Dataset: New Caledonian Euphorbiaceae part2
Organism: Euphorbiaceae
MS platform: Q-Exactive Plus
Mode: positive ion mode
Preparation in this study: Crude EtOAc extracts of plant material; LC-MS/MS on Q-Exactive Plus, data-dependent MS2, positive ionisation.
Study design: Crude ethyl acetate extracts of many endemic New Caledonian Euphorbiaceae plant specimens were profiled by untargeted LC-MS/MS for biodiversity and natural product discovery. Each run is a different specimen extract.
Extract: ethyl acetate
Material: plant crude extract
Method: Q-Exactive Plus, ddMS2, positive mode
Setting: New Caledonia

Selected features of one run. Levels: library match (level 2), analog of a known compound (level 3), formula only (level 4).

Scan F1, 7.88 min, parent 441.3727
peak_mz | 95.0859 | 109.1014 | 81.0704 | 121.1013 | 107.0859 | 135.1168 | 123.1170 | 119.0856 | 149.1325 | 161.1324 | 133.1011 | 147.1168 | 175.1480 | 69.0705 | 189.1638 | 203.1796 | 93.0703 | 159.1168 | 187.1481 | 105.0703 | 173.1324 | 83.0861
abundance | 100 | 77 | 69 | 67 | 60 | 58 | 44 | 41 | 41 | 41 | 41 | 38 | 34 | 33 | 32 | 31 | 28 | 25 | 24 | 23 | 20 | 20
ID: Protopanaxatriol, C30H52O4, [M+H-2H2O]+, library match (level 2). SMILES CC(C)=CCCC(C)(O)C1CCC2(C)C1C(O)CC1C3(C)CCC(O)C(C)(C)C3C(O)CC12C. Compound class: Lipids and lipid-like molecules / Prenol lipids.
Peaks: 69.0705: C5H9+; 81.0704: C6H9+; 83.0861: C6H11+; 93.0703: C7H9+; 95.0859: C7H11+; 105.0703: C8H9+; 107.0859: C8H11+; 109.1014: C8H13+; 119.0856: C9H11+; 149.1325: C11H17+; 159.1168: C12H15+; 161.1324: C12H17+; 173.1324: C13H17+; 175.1480: C13H19+; 187.1481: C14H19+; 189.1638: C14H21+

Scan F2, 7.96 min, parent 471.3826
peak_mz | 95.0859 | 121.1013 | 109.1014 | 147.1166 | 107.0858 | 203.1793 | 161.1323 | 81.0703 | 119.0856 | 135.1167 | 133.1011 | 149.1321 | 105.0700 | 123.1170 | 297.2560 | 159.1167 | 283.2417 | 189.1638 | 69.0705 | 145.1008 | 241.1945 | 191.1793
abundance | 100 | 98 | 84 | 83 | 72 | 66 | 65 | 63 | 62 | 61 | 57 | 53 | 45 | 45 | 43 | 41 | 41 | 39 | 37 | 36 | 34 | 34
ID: Level 3: C31H50O3 | [M+H]+ | Eburicoic acid or isomer | C=C(CCC(C(=O)O)C1CCC2(C)C3=C(CCC12C)C1(C)CCC(O)C(C)(C)C1CC3)C(C)C. Compound class: Lipids and lipid-like molecules > Prenol lipids.
Peaks: 69.0705: C5H9+; 81.0703: C6H9+; 95.0859: C7H11+; 105.0700: C8H9+; 107.0858: C8H11+; 109.1014: C8H13+; 119.0856: C9H11+; 149.1321: C11H17+; 159.1167: C12H15+; 161.1323: C12H17+; 189.1638: C14H21+; 241.1945: C18H25+

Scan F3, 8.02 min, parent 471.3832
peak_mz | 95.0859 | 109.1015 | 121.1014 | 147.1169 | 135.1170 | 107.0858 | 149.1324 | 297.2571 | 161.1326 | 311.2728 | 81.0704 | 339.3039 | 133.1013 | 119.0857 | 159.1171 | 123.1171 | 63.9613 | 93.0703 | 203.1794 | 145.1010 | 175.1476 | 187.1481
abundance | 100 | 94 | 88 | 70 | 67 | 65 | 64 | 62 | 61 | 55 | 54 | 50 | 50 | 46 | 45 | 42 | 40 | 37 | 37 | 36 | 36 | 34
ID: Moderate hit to Eburicoic acid, C=C(CCC(C(=O)O)C1CCC2(C)C3=C(CCC12C)C1(C)CCC(O)C(C)(C)C1CC3)C(C)C; C31H50O3 as [M+H]+. The formula is firmer than the structure. Belongs to Prenol lipids.
Peaks: 81.0704: C6H9+; 93.0703: C7H9+; 95.0859: C7H11+; 107.0858: C8H11+; 109.1015: C8H13+; 119.0857: C9H11+; 149.1324: C11H17+; 159.1171: C12H15+; 161.1326: C12H17+; 175.1476: C13H19+; 187.1481: C14H19+

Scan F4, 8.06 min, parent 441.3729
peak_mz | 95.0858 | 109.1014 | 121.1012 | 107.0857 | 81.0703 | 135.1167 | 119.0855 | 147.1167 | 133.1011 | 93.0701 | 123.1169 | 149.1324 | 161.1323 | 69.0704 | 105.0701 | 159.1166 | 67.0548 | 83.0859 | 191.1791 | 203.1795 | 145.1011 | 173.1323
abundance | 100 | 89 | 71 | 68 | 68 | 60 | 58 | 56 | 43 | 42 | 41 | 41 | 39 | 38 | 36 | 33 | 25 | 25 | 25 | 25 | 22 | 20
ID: Protopanaxatriol, C30H52O4, [M+H-2H2O]+, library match (level 2). SMILES CC(C)=CCCC(C)(O)C1CCC2(C)C1C(O)CC1C3(C)CCC(O)C(C)(C)C3C(O)CC12C. Class: Prenol lipids.
Peaks: 67.0548: C5H7+; 69.0704: C5H9+ (*CC=C(C)C); 81.0703: C6H9+; 83.0859: C6H11+ (*CCC=C(C)C); 93.0701: C7H9+; 95.0858: C7H11+; 105.0701: C8H9+; 107.0857: C8H11+; 109.1014: C8H13+; 119.0855: C9H11+; 149.1324: C11H17+; 159.1166: C12H15+; 161.1323: C12H17+; 173.1323: C13H17+

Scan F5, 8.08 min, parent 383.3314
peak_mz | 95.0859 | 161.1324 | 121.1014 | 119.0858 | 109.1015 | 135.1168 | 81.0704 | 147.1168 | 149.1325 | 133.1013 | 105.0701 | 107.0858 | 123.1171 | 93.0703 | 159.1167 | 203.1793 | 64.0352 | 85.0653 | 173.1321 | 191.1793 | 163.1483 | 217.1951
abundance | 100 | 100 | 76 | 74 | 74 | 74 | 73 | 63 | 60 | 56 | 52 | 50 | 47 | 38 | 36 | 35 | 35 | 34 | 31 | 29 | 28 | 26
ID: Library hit: 24-oxocholesterol (LMST01010133); C27H44O2; [M+H-H2O]+; CC(C)C(=O)CCC(C)C1CCC2C3CC=C4CC(O)CCC4(C)C3CCC12C. (Lipids and lipid-like molecules / Steroids and steroid derivatives).
Peaks: 81.0704: C6H9+; 93.0703: C7H9+; 95.0859: C7H11+; 105.0701: C8H9+; 107.0858: C8H11+; 109.1015: C8H13+; 119.0858: C9H11+; 149.1325: C11H17+; 159.1167: C12H15+; 161.1324: C12H17+; 163.1483: C12H19+; 173.1321: C13H17+; 203.1793: C15H23+ (loss of C12H20O)

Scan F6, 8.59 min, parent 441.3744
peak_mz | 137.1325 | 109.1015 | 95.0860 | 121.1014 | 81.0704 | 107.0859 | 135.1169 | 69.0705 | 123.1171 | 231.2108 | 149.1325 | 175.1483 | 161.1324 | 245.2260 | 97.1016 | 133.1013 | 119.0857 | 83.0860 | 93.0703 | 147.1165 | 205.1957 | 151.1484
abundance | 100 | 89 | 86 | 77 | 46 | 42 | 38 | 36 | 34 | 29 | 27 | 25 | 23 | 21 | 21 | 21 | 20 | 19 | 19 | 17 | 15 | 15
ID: C30H52O4, [M+H-2H2O]+: Protopanaxatriol or an isomer (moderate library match). CC(C)=CCCC(C)(O)C1CCC2(C)C1C(O)CC1C3(C)CCC(O)C(C)(C)C3C(O)CC12C. Compound class: Lipids and lipid-like molecules / Prenol lipids.
Peaks: 69.0705: C5H9+; 81.0704: C6H9+; 83.0860: C6H11+; 93.0703: C7H9+; 95.0860: C7H11+; 107.0859: C8H11+; 109.1015: C8H13+; 119.0857: C9H11+; 137.1325: C10H17+; 149.1325: C11H17+; 161.1324: C12H17+; 175.1483: C13H19+

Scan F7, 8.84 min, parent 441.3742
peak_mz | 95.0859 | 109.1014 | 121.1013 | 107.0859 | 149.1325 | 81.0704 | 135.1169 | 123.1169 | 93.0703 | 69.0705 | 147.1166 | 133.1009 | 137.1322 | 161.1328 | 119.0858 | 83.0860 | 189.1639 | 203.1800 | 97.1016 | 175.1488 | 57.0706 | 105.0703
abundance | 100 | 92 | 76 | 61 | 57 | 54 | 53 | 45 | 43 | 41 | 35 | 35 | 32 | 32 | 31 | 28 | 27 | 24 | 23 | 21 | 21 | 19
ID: Level 3: C30H52O4 | [M+H-2H2O]+ | Protopanaxatriol or isomer | CC(C)=CCCC(C)(O)C1CCC2(C)C1C(O)CC1C3(C)CCC(O)C(C)(C)C3C(O)CC12C. Compound class: Lipids and lipid-like molecules / Prenol lipids.
Peaks: 57.0706: C4H9+; 69.0705: C5H9+; 81.0704: C6H9+; 83.0860: C6H11+; 93.0703: C7H9+; 95.0859: C7H11+; 105.0703: C8H9+; 107.0859: C8H11+; 109.1014: C8H13+; 119.0858: C9H11+; 149.1325: C11H17+; 161.1328: C12H17+; 175.1488: C13H19+; 189.1639: C14H21+

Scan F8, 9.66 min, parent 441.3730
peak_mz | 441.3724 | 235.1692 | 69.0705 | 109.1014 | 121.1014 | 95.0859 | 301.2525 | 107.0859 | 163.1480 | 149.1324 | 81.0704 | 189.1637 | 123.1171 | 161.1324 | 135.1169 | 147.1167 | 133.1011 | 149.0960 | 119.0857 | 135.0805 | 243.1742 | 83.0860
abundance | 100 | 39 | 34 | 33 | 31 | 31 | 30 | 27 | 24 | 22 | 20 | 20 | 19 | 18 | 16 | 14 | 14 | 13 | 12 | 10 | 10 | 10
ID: Formula C30H48O2, ion [M+H]+. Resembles 11-oxo-alpha-amyrin (CC1CCC2(C)CCC3(C)C(=CC(=O)C4C5(C)CCC(O)C(C)(C)C5CCC43C)C2C1C) but not peak for peak; possibly an isomer. Class: Prenol lipids.
Peaks: 69.0705: C5H9+; 81.0704: C6H9+; 83.0860: C6H11+; 95.0859: C7H11+; 107.0859: C8H11+; 109.1014: C8H13+; 119.0857: C9H11+; 135.0805: C9H11O+; 149.0960: C10H13O+; 149.1324: C11H17+; 161.1324: C12H17+; 163.1480: C12H19+; 189.1637: C14H21+; 235.1692: C15H23O2+; 441.3724: C30H49O2+ precursor

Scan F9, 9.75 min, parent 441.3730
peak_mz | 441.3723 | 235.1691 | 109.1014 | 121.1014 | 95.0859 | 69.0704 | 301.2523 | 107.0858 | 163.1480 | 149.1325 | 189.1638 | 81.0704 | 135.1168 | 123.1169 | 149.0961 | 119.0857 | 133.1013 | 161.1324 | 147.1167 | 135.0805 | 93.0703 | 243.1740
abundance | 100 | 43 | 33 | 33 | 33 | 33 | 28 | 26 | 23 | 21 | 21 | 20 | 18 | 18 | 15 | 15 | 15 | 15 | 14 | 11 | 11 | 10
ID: [M+H]+ of C30H48O2. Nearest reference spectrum 11-oxo-alpha-amyrin, C1CC(C)C(C)C2C3=CC(=O)C4C5(C)CCC(O)C(C)(C)C5CCC4(C)C3(C)CCC12C; the fit is partial, so an isomer is as likely. Belongs to Lipids and lipid-like molecules / Prenol lipids.
Peaks: 69.0704: C5H9+; 81.0704: C6H9+; 93.0703: C7H9+; 95.0859: C7H11+; 107.0858: C8H11+; 109.1014: C8H13+; 119.0857: C9H11+; 135.0805: C9H11O+; 149.0961: C10H13O+; 149.1325: C11H17+; 161.1324: C12H17+; 163.1480: C12H19+; 189.1638: C14H21+; 235.1691: C15H23O2+; 441.3723: C30H49O2+ precursor

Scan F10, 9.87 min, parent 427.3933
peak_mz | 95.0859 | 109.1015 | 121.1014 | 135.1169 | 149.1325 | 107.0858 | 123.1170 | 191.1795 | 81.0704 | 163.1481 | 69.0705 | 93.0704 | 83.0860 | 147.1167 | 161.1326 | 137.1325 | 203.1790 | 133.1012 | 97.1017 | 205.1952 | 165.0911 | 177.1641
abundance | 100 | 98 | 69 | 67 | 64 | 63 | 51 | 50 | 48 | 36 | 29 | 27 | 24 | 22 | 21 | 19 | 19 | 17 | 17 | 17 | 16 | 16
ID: [M+H]+ of C30H50O. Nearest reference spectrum lanosterol, CC(C)=CCCC(C)C1CCC2(C)C3=C(CCC12C)C1(C)CCC(O)C(C)(C)C1CC3; the fit is partial, so an isomer is as likely. Compound class: Lipids and lipid-like molecules / Prenol lipids.
Peaks: 69.0705: C5H9+; 81.0704: C6H9+; 93.0704: C7H9+; 95.0859: C7H11+; 107.0858: C8H11+; 109.1015: C8H13+; 137.1325: C10H17+; 149.1325: C11H17+; 161.1326: C12H17+; 191.1795: C14H23+; 203.1790: C15H23+

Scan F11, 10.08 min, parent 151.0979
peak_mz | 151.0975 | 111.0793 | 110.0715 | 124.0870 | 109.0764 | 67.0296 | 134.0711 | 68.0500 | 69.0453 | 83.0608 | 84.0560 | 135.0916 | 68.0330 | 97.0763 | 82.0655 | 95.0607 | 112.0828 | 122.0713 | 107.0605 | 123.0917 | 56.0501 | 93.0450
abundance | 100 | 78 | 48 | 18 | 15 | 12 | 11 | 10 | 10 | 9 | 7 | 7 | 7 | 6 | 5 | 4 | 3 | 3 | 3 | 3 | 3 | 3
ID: Unknown.

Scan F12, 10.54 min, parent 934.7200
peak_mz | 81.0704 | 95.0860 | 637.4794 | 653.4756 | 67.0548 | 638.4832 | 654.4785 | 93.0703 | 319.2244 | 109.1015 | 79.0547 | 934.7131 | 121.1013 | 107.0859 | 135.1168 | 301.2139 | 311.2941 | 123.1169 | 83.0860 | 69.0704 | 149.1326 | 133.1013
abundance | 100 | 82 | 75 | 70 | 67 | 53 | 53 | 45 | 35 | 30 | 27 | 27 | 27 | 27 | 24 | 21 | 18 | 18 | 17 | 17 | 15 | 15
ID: The ion is best explained as C51H100NO13+.
Peaks: 67.0548: C5H7+; 69.0704: C5H9+; 79.0547: C6H7+; 81.0704: C6H9+; 83.0860: C6H11+; 93.0703: C7H9+; 95.0860: C7H11+; 107.0859: C8H11+; 109.1015: C8H13+; 149.1326: C11H17+; 311.2941: C20H39O2+; 638.4832: C33H68NO10+; 654.4785: C33H68NO11+; 934.7131: C51H100NO13+ precursor
